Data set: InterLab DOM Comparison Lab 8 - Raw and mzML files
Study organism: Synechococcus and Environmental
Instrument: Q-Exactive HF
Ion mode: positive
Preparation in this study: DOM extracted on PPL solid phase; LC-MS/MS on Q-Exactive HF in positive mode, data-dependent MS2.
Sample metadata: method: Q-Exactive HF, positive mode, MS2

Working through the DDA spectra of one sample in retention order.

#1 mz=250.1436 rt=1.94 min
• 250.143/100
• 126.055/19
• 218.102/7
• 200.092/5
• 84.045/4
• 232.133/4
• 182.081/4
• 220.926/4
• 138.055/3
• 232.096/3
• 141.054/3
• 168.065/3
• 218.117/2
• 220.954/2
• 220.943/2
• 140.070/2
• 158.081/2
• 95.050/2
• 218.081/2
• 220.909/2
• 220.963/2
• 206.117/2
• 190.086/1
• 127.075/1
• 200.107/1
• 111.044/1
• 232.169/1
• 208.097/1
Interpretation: The ion is C14H20NO3+.
Fragment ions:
  m/z 84.045 C4H6NO+ (loss of C10H14O2)
  m/z 95.050 C6H7O+ (loss of C8H13NO2)
  m/z 111.044 C6H7O2+ (loss of C8H13NO)
  m/z 126.055 C6H8NO2+ (loss of C8H12O)
  m/z 127.075 C7H11O2+ (loss of C7H9NO)
  m/z 138.055 C7H8NO2+ (loss of C7H12O)
  m/z 140.070 C7H10NO2+ (loss of C7H10O)
  m/z 141.054 C7H9O3+ (loss of C7H11N)
  m/z 158.081 C7H12NO3+ (loss of C7H8)
  m/z 168.065 C8H10NO3+ (loss of C6H10)
  m/z 182.081 C9H12NO3+ (loss of C5H8)
  m/z 190.086 C11H12NO2+ (loss of C3H8O)
  m/z 200.107 C13H14NO+ (loss of CH6O2)
  m/z 206.117 C12H16NO2+ (loss of C2H4O)
  m/z 208.097 C11H14NO3+ (loss of C3H6)
  m/z 232.133 C14H18NO2+ (loss of H2O)
  m/z 250.143 precursor

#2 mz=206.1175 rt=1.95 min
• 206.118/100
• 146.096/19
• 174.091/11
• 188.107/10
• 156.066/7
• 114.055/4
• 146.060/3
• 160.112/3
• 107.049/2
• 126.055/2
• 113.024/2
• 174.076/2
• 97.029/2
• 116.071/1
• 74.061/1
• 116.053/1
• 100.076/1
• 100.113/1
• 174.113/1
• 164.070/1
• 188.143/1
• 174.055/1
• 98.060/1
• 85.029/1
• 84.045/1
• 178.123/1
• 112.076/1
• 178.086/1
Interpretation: The ion is C12H16NO2+.
Fragment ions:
  m/z 74.061 C3H8NO+ (loss of C9H8O)
  m/z 84.045 C4H6NO+ (loss of C8H10O)
  m/z 85.029 C4H5O2+ (loss of C8H11N)
  m/z 97.029 C5H5O2+ (loss of C7H11N)
  m/z 98.060 C5H8NO+ (loss of C7H8O)
  m/z 100.076 C5H10NO+ (loss of C7H6O)
  m/z 107.049 C7H7O+ (loss of C5H9NO)
  m/z 114.055 C5H8NO2+ (loss of C7H8)
  m/z 116.071 C5H10NO2+ (loss of C7H6)
  m/z 126.055 C6H8NO2+ (loss of C6H8)
  m/z 146.060 C9H8NO+ (loss of C3H8O)
  m/z 146.096 C10H12N+ (loss of C2H4O2)
  m/z 160.112 C11H14N+ (loss of CH2O2)
  m/z 164.070 C9H10NO2+ (loss of C3H6)
  m/z 174.091 C11H12NO+ (loss of CH4O)
  m/z 188.107 C12H14NO+ (loss of H2O)
  m/z 206.118 precursor

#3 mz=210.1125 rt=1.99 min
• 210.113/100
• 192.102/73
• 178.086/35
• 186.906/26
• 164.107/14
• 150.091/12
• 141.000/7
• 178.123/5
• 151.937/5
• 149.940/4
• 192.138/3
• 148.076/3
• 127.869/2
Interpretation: The ion is C11H16NO3+.
Fragment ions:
  m/z 150.091 C9H12NO+ (loss of C2H4O2)
  m/z 164.107 C10H14NO+ (loss of CH2O2)
  m/z 178.086 C10H12NO2+ (loss of CH4O)
  m/z 192.102 C11H14NO2+ (loss of H2O)
  m/z 210.113 precursor

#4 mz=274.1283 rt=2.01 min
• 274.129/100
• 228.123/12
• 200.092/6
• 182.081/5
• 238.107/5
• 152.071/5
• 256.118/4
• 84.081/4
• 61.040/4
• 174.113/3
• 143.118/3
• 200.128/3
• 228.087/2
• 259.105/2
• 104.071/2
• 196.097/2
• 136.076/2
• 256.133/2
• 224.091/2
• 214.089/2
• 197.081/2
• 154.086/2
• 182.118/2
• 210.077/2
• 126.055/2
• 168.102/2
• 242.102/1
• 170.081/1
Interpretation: C12H20NO6+; most likely C12H19NO6 as [M+H]+. No structure assigned. Likely class: Carboxylic acids and derivatives.
Fragment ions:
  m/z 84.081 C5H10N+ (loss of C7H10O6)
  m/z 104.071 C4H10NO2+ (loss of C8H10O4)
  m/z 126.055 C6H8NO2+ (loss of C6H12O4)
  m/z 136.076 C8H10NO+ (loss of C4H10O5)
  m/z 152.071 C8H10NO2+ (loss of C4H10O4)
  m/z 154.086 C8H12NO2+ (loss of C4H8O4)
  m/z 168.102 C9H14NO2+ (loss of C3H6O4)
  m/z 170.081 C8H12NO3+ (loss of C4H8O3)
  m/z 174.113 C8H16NO3+ (loss of C4H4O3)
  m/z 182.081 C9H12NO3+ (loss of C3H8O3)
  m/z 182.118 C10H16NO2+ (loss of C2H4O4)
  m/z 196.097 C10H14NO3+ (loss of C2H6O3)
  m/z 197.081 C10H13O4+ (loss of C2H7NO2)
  m/z 200.092 C9H14NO4+ (loss of C3H6O2)
  m/z 200.128 C10H18NO3+ (loss of C2H2O3)
  m/z 210.077 C10H12NO4+ (loss of C2H8O2)
  m/z 224.091 C11H14NO4+ (loss of CH6O2)
  m/z 228.087 C10H14NO5+ (loss of C2H6O)
  m/z 228.123 C11H18NO4+ (loss of CH2O2)
  m/z 242.102 C11H16NO5+ (loss of CH4O)
  m/z 256.118 C12H18NO5+ (loss of H2O)
  m/z 259.105 C11H17NO6+•
  m/z 274.129 precursor

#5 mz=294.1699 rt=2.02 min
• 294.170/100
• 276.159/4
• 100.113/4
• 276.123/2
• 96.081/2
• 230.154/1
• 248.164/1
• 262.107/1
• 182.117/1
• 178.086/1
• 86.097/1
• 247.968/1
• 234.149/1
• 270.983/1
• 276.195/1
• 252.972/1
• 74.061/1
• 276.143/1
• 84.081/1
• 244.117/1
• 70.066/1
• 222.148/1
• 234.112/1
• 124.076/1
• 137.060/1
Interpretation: The ion is C16H24NO4+.
Fragment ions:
  m/z 70.066 C4H8N+
  m/z 74.061 C3H8NO+
  m/z 84.081 C5H10N+
  m/z 86.097 C5H12N+
  m/z 96.081 C6H10N+ (loss of C10H14O4)
  m/z 100.113 C6H14N+ (loss of C10H10O4)
  m/z 124.076 C7H10NO+ (loss of C9H14O3)
  m/z 137.060 C8H9O2+ (loss of C8H15NO2)
  m/z 178.086 C10H12NO2+ (loss of C6H12O2)
  m/z 182.117 C10H16NO2+ (loss of C6H8O2)
  m/z 222.148 C13H20NO2+ (loss of C3H4O2)
  m/z 230.154 C15H20NO+ (loss of CH2O2 + H2O)
  m/z 234.112 C13H16NO3+ (loss of C3H8O)
  m/z 234.149 C14H20NO2+ (loss of C2H4O2)
  m/z 248.164 C15H22NO2+ (loss of CH2O2)
  m/z 276.159 C16H22NO3+ (loss of H2O)
  m/z 294.170 precursor

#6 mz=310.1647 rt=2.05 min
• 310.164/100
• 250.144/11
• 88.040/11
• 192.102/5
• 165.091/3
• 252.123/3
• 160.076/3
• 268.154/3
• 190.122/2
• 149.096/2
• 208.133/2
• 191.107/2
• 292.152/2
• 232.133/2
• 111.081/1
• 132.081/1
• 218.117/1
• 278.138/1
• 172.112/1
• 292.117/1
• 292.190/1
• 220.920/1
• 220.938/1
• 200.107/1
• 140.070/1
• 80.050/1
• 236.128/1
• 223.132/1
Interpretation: The ion is C16H24NO5+.
Fragment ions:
  m/z 80.050 C5H6N+
  m/z 88.040 C3H6NO2+
  m/z 111.081 C7H11O+ (loss of C9H13NO4)
  m/z 132.081 C9H10N+ (loss of C7H14O5)
  m/z 140.070 C7H10NO2+ (loss of C9H14O3)
  m/z 149.096 C10H13O+ (loss of C6H11NO4)
  m/z 160.076 C10H10NO+ (loss of C6H14O4)
  m/z 165.091 C10H13O2+ (loss of C6H11NO3)
  m/z 172.112 C12H14N+ (loss of C4H10O5)
  m/z 190.122 C12H16NO+ (loss of C4H8O4)
  m/z 191.107 C12H15O2+ (loss of C4H9NO3)
  m/z 192.102 C11H14NO2+ (loss of C5H10O3)
  m/z 200.107 C13H14NO+ (loss of C3H10O4)
  m/z 208.133 C12H18NO2+ (loss of C4H6O3)
  m/z 218.117 C13H16NO2+ (loss of C3H8O3)
  m/z 232.133 C14H18NO2+ (loss of C2H6O3)
  m/z 236.128 C13H18NO3+ (loss of C3H6O2)
  m/z 250.144 C14H20NO3+ (loss of C2H4O2)
  m/z 252.123 C13H18NO4+ (loss of C3H6O)
  m/z 278.138 C15H20NO4+ (loss of CH4O)
  m/z 310.164 precursor

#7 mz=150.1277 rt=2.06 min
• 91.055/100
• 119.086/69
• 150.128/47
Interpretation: The ion is C10H16N+. Likely class: Benzene and substituted derivatives.
Fragment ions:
  m/z 91.055 C7H7+ (loss of C3H9N)
  m/z 119.086 C9H11+ (loss of CH5N)
  m/z 150.128 precursor

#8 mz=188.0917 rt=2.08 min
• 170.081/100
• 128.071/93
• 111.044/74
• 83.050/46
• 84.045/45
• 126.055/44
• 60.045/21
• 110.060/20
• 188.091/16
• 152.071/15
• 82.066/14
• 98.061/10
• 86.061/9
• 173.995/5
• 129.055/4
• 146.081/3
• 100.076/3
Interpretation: The ion is C8H14NO4+. Possibly formed in the source.
Fragment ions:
  m/z 60.045 C2H6NO+ (loss of C6H8O3)
  m/z 82.066 C5H8N+ (loss of C3H6O4)
  m/z 83.050 C5H7O+ (loss of C3H7NO3)
  m/z 84.045 C4H6NO+ (loss of C4H8O3)
  m/z 86.061 C4H8NO+ (loss of C4H6O3)
  m/z 98.061 C5H8NO+ (loss of C3H6O3)
  m/z 110.060 C6H8NO+ (loss of C2H6O3)
  m/z 111.044 C6H7O2+ (loss of C2H7NO2)
  m/z 126.055 C6H8NO2+ (loss of C2H6O2)
  m/z 128.071 C6H10NO2+ (loss of C2H4O2)
  m/z 129.055 C6H9O3+ (loss of C2H5NO)
  m/z 152.071 C8H10NO2+ (loss of 2 H2O)
  m/z 170.081 C8H12NO3+ (loss of H2O)
  m/z 188.091 precursor

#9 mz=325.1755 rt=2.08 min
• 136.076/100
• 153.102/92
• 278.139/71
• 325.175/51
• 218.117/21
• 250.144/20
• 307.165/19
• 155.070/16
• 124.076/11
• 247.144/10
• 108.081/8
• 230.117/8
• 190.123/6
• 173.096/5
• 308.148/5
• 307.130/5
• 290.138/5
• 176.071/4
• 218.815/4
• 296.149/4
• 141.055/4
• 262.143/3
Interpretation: The ion is C16H25N2O5+.
Fragment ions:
  m/z 108.081 C7H10N+
  m/z 124.076 C7H10NO+
  m/z 136.076 C8H10NO+ (loss of C8H15NO4)
  m/z 153.102 C8H13N2O+ (loss of C8H12O4)
  m/z 155.070 C8H11O3+ (loss of C8H14N2O2)
  m/z 173.096 C12H13O+ (loss of C4H12N2O4)
  m/z 190.123 C12H16NO+ (loss of C4H9NO4)
  m/z 218.117 C13H16NO2+ (loss of C3H9NO3)
  m/z 230.117 C14H16NO2+ (loss of C2H9NO3)
  m/z 247.144 C14H19N2O2+ (loss of C2H6O3)
  m/z 250.144 C14H20NO3+ (loss of C2H5NO2)
  m/z 278.139 C15H20NO4+ (loss of CH5NO)
  m/z 307.165 C16H23N2O4+ (loss of H2O)
  m/z 325.175 precursor

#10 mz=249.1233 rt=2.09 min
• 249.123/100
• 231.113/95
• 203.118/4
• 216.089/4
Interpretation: C13H17N2O3+; most likely C13H16N2O3 as [M+H]+. No structure assigned.
Fragment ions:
  m/z 203.118 C12H15N2O+ (loss of CH2O2)
  m/z 231.113 C13H15N2O2+ (loss of H2O)
  m/z 249.123 precursor
Ranked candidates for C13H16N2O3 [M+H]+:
  Cc1c(N)c(O)c2c(C)c3n(c2c1O)CCC3O (5%)
  Cc1c(CO)c2c(n1C)C(=O)C=C(N(C)C)C2=O (5%)
  CC1=C(N2CC2)C(=O)C(CCO)=C(N2CC2)C1=O (3%)
  not listed (87%)

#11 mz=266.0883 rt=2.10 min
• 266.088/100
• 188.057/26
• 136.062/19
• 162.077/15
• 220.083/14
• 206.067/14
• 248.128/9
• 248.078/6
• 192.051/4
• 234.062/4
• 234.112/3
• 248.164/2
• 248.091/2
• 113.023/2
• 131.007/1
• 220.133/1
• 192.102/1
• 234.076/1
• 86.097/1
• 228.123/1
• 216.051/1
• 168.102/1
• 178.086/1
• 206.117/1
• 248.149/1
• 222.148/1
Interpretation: C10H12N5O4+; most likely C10H11N5O4 as [M+H]+. No structure assigned. Likely class: Carboxylic acids and derivatives.
Fragment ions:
  m/z 113.023 C5H5O3+ (loss of C5H7N5O)
  m/z 136.062 C5H6N5+ (loss of C5H6O4)
  m/z 188.057 C8H6N5O+ (loss of C2H6O3)
  m/z 192.051 C7H6N5O2+ (loss of C3H6O2)
  m/z 206.067 C8H8N5O2+ (loss of C2H4O2)
  m/z 216.051 C9H6N5O2+ (loss of CH6O2)
  m/z 220.083 C9H10N5O2+ (loss of CH2O2)
  m/z 234.062 C9H8N5O3+ (loss of CH4O)
  m/z 248.078 C10H10N5O3+ (loss of H2O)
  m/z 266.088 precursor

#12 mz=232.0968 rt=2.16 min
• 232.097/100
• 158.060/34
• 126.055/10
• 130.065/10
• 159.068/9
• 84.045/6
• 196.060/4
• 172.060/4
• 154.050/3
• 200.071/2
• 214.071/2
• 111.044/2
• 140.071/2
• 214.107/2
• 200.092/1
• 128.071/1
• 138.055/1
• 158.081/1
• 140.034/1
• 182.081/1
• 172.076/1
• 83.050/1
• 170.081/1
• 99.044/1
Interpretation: The ion is C13H14NO3+.
Fragment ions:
  m/z 84.045 C4H6NO+ (loss of C9H8O2)
  m/z 111.044 C6H7O2+ (loss of C7H7NO)
  m/z 126.055 C6H8NO2+ (loss of C7H6O)
  m/z 128.071 C6H10NO2+ (loss of C7H4O)
  m/z 130.065 C9H8N+ (loss of C4H6O3)
  m/z 138.055 C7H8NO2+ (loss of C6H6O)
  m/z 140.071 C7H10NO2+ (loss of C6H4O)
  m/z 154.050 C7H8NO3+ (loss of C6H6)
  m/z 158.060 C10H8NO+ (loss of C3H6O2)
  m/z 159.068 C10H9NO+•
  m/z 200.071 C12H10NO2+ (loss of CH4O)
  m/z 232.097 precursor

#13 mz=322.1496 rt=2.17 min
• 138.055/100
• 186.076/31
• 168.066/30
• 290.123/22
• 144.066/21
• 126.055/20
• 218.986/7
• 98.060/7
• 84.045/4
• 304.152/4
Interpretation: C13H24NO8+; most likely C13H23NO8 as [M+H]+. No structure assigned.
Fragment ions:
  m/z 84.045 C4H6NO+
  m/z 98.060 C5H8NO+
  m/z 126.055 C6H8NO2+ (loss of C7H16O6)
  m/z 138.055 C7H8NO2+ (loss of C6H16O6)
  m/z 144.066 C6H10NO3+ (loss of C7H14O5)
  m/z 168.066 C8H10NO3+ (loss of C5H14O5)
  m/z 186.076 C8H12NO4+ (loss of C5H12O4)
  m/z 290.123 C12H20NO7+ (loss of CH4O)
Ranked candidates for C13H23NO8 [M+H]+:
  COC(=O)C(C)OC1C(O)C(CO)OC(OC)C1NC(C)=O (30%)
  CC(=O)NC1C(OCCCCC(=O)O)OC(CO)C(O)C1O (3%)
  not listed (67%)

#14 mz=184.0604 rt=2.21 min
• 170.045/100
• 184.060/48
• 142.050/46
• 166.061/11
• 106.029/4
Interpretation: C8H10NO4+; most likely C8H9NO4 as [M+H]+. No structure assigned. Likely class: Pyridines and derivatives.
Fragment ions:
  m/z 142.050 C6H8NO3+ (loss of C2H2O)
  m/z 170.045 C7H8NO4+ (loss of CH2)
  m/z 184.060 precursor
Ranked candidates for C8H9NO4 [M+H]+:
  methyl 5-(dihydroxymethyl)pyridine-2-carboxylate, COC(=O)c1ccc(C(O)O)cn1 (16%)
  not listed (84%)

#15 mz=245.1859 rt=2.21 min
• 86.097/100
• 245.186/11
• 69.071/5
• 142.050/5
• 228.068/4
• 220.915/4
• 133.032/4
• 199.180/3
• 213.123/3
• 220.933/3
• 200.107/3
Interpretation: C12H25N2O3+; most likely C12H24N2O3 as [M+H]+. No structure assigned. Likely class: Carboxylic acids and derivatives.
Fragment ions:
  m/z 69.071 C5H9+ (loss of C7H16N2O3)
  m/z 86.097 C5H12N+ (loss of C7H13NO3)
  m/z 245.186 precursor
Ranked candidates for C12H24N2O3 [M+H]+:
  Isoleucylisoleucine, CCC(C)C(N)C(=O)NC(C(=O)O)C(C)CC (6%)
  Leucylleucine, CC(C)CC(N)C(=O)NC(CC(C)C)C(=O)O (5%)
  H-Leu-Ile-OH, CCC(C)C(NC(=O)C(N)CC(C)C)C(=O)O (5%)
  H-Ile-Leu-OH, CCC(C)C(N)C(=O)NC(CC(C)C)C(=O)O (4%)
  not listed (80%)

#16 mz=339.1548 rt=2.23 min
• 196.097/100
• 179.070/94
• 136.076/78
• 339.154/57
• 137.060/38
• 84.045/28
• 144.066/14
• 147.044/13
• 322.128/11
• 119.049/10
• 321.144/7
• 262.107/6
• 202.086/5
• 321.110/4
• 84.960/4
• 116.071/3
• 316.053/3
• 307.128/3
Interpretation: The ion is C16H23N2O6+. Likely class: Carboxylic acids and derivatives.
Fragment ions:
  m/z 84.045 C4H6NO+
  m/z 119.049 C8H7O+
  m/z 136.076 C8H10NO+
  m/z 137.060 C8H9O2+
  m/z 144.066 C6H10NO3+ (loss of C10H13NO3)
  m/z 147.044 C9H7O2+ (loss of C7H16N2O4)
  m/z 179.070 C10H11O3+ (loss of C6H12N2O3)
  m/z 196.097 C10H14NO3+ (loss of C6H9NO3)
  m/z 202.086 C12H12NO2+ (loss of C4H11NO4)
  m/z 262.107 C14H16NO4+ (loss of C2H7NO2)
  m/z 321.144 C16H21N2O5+ (loss of H2O)
  m/z 322.128 C16H20NO6+ (loss of NH3)
  m/z 339.154 precursor

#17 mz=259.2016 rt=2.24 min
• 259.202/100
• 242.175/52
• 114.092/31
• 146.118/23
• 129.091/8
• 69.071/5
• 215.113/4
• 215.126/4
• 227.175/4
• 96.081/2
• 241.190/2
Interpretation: C13H27N2O3+; most likely C13H26N2O3 as [M+H]+. No structure assigned. Likely class: Fatty Acyls.
Fragment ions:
  m/z 69.071 C5H9+ (loss of C8H18N2O3)
  m/z 96.081 C6H10N+ (loss of C7H17NO3)
  m/z 114.092 C6H12NO+ (loss of C7H15NO2)
  m/z 129.091 C7H13O2+ (loss of C6H14N2O)
  m/z 146.118 C7H16NO2+ (loss of C6H11NO)
  m/z 227.175 C12H23N2O2+ (loss of CH4O)
  m/z 242.175 C13H24NO3+ (loss of NH3)
  m/z 259.202 precursor
Ranked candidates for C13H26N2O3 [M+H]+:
  methyl 6-(6-aminohexanoylamino)hexanoate, COC(=O)CCCCCNC(=O)CCCCCN (in silico) (21%)
  not listed (79%)

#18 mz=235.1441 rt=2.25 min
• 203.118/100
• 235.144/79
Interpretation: C13H19N2O2+; most likely C13H18N2O2 as [M+H]+. No structure assigned.
Fragment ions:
  m/z 203.118 C12H15N2O+ (loss of CH4O)
  m/z 235.144 precursor

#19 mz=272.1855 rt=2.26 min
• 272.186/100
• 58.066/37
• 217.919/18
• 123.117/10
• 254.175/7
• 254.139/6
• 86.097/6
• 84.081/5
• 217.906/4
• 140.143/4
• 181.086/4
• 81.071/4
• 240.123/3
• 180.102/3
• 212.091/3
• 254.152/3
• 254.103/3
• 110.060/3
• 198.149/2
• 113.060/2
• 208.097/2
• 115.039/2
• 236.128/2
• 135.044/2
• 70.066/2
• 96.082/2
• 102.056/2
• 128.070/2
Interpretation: C14H26NO4+; most likely C14H25NO4 as [M+H]+. No structure assigned.
Fragment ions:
  m/z 58.066 C3H8N+
  m/z 70.066 C4H8N+
  m/z 81.071 C6H9+ (loss of C8H17NO4)
  m/z 84.081 C5H10N+ (loss of C9H16O4)
  m/z 86.097 C5H12N+ (loss of C9H14O4)
  m/z 96.082 C6H10N+ (loss of C8H16O4)
  m/z 102.056 C4H8NO2+ (loss of C10H18O2)
  m/z 110.060 C6H8NO+ (loss of C8H18O3)
  m/z 113.060 C6H9O2+ (loss of C8H17NO2)
  m/z 115.039 C5H7O3+ (loss of C9H19NO)
  m/z 123.117 C9H15+ (loss of C5H11NO4)
  m/z 128.070 C6H10NO2+ (loss of C8H16O2)
  m/z 135.044 C8H7O2+ (loss of C6H19NO2)
  m/z 140.143 C9H18N+ (loss of C5H8O4)
  m/z 198.149 C11H20NO2+ (loss of C3H6O2)
  m/z 254.175 C14H24NO3+ (loss of H2O)
  m/z 272.186 precursor
Ranked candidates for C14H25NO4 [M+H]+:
  CC1(C)CC(OC(=O)CCCC(=O)O)CC(C)(C)N1 (16%)
  not listed (84%)

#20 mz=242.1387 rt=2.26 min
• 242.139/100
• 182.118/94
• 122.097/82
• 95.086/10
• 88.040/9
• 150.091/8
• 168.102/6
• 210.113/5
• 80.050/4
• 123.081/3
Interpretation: The ion is C12H20NO4+. Likely class: Carboxylic acids and derivatives.
Fragment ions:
  m/z 80.050 C5H6N+ (loss of C7H14O4)
  m/z 88.040 C3H6NO2+ (loss of C9H14O2)
  m/z 95.086 C7H11+ (loss of C5H9NO4)
  m/z 122.097 C8H12N+ (loss of C4H8O4)
  m/z 150.091 C9H12NO+ (loss of C3H8O3)
  m/z 168.102 C9H14NO2+ (loss of C3H6O2)
  m/z 182.118 C10H16NO2+ (loss of C2H4O2)
  m/z 210.113 C11H16NO3+ (loss of CH4O)
  m/z 242.139 precursor

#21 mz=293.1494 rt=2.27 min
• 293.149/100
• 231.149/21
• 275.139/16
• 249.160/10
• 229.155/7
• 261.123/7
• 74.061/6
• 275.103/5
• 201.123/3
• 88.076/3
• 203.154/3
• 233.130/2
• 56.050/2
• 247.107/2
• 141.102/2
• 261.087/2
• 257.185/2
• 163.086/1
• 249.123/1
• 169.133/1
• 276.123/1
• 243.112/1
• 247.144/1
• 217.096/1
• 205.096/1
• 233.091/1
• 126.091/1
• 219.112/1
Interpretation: The ion is C15H21N2O4+.
Fragment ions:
  m/z 56.050 C3H6N+
  m/z 74.061 C3H8NO+
  m/z 88.076 C4H10NO+
  m/z 126.091 C7H12NO+ (loss of C8H9NO3)
  m/z 141.102 C7H13N2O+ (loss of C8H8O3)
  m/z 163.086 C9H11N2O+ (loss of C6H10O3)
  m/z 201.123 C9H17N2O3+ (loss of C6H4O)
  m/z 203.154 C13H19N2+ (loss of C2H2O4)
  m/z 219.112 C12H15N2O2+ (loss of C3H6O2)
  m/z 231.149 C14H19N2O+ (loss of CH2O3)
  m/z 233.130 C13H17N2O2+ (loss of C2H4O2)
  m/z 247.107 C13H15N2O3+ (loss of C2H6O)
  m/z 249.160 C14H21N2O2+ (loss of CO2)
  m/z 261.123 C14H17N2O3+ (loss of CH4O)
  m/z 275.139 C15H19N2O3+ (loss of H2O)
  m/z 276.123 C15H18NO4+ (loss of NH3)
  m/z 293.149 precursor

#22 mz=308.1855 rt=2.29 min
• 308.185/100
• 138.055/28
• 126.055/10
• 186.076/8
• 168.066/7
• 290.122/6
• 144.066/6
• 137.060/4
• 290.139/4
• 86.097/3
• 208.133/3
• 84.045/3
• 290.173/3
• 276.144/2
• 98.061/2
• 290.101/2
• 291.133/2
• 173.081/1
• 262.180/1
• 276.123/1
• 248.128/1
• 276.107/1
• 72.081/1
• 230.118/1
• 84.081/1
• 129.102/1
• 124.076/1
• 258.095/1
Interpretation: C17H26NO4+; most likely C17H25NO4 as [M+H]+. No structure assigned.
Fragment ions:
  m/z 72.081 C4H10N+
  m/z 84.045 C4H6NO+
  m/z 86.097 C5H12N+
  m/z 98.061 C5H8NO+
  m/z 126.055 C6H8NO2+ (loss of C11H18O2)
  m/z 137.060 C8H9O2+ (loss of C9H17NO2)
  m/z 138.055 C7H8NO2+ (loss of C10H18O2)
  m/z 144.066 C6H10NO3+ (loss of C11H16O)
  m/z 168.066 C8H10NO3+ (loss of C9H16O)
  m/z 173.081 C8H13O4+ (loss of C9H13N)
  m/z 186.076 C8H12NO4+ (loss of C9H14)
  m/z 208.133 C12H18NO2+ (loss of C5H8O2)
  m/z 248.128 C14H18NO3+ (loss of C3H8O)
  m/z 308.185 precursor
